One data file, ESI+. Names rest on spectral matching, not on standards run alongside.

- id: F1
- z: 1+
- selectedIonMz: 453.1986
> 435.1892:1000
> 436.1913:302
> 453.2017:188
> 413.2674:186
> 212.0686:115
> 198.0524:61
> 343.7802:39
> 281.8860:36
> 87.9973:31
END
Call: C23H30N2NaO6+; most likely C23H30N2O6 as [M+Na]+. No structure assigned. This ion alone may not settle the call. Elutes at 612 s.

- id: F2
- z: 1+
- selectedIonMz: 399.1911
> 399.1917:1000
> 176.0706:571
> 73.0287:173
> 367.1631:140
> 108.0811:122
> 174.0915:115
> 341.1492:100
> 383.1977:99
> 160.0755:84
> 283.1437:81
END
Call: C22H27N2O5+; most likely C22H26N2O5 as [M+H]+. No structure assigned. Elutes at 613 s.

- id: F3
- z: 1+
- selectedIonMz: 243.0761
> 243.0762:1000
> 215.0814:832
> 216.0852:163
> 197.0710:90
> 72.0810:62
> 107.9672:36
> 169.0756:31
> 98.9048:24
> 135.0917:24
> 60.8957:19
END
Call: C13H11N2O3+; most likely C13H10N2O3 as [M+H]+. No structure assigned. Elutes at 613 s.

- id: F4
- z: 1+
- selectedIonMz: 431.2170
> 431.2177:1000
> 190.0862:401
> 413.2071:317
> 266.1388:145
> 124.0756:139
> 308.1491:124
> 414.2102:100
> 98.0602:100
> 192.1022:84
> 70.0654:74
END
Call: C23H31N2O6+; most likely C23H30N2O6 as [M+H]+. No structure assigned. Elutes at 614 s.

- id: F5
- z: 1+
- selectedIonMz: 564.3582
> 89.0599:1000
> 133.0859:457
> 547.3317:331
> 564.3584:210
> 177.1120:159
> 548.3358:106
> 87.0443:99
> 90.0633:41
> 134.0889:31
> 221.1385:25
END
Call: [M+NH4]+, C24H50O13, OCCOCCOCCOCCOCCOCCOCCOCCOCCOCCOCCOCCO, dodecaethylene glycol [level 2] Regioisomers cannot be ruled out by MS2. Elutes at 614 s.

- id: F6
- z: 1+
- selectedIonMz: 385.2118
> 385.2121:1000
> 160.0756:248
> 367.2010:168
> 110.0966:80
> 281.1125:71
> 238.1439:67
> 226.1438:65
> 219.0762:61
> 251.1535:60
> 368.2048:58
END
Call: Composition C22H29N2O4+; not identified further. Class: Corynanthean-type alkaloids. Elutes at 614 s.

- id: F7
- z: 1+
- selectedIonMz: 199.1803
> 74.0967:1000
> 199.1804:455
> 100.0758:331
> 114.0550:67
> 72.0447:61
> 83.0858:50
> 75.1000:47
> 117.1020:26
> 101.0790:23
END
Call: C11H23N2O+; most likely C11H22N2O as [M+H]+. No structure assigned. Class: Organic carbonic acids and derivatives. Elutes at 614 s.
Possible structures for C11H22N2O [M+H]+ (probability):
- 3-cyclohexyl-1,1-diethylurea, CCN(CC)C(=O)NC1CCCCC1 (20%)
- not listed (80%)

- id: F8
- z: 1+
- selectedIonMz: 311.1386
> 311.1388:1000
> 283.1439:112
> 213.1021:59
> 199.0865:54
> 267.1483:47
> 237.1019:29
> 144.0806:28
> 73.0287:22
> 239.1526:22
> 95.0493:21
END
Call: Composition C18H19N2O3+; not identified further. Elutes at 615 s.

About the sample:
Sample origin: Mitragyna speciosa
MS platform: Q Exactive Plus
Method: positive mode, Q Exactive Plus
Strain: red vein
Material: leaf
Title: Mitragyna speciosa alkaloid fraction from MeOH crude extract
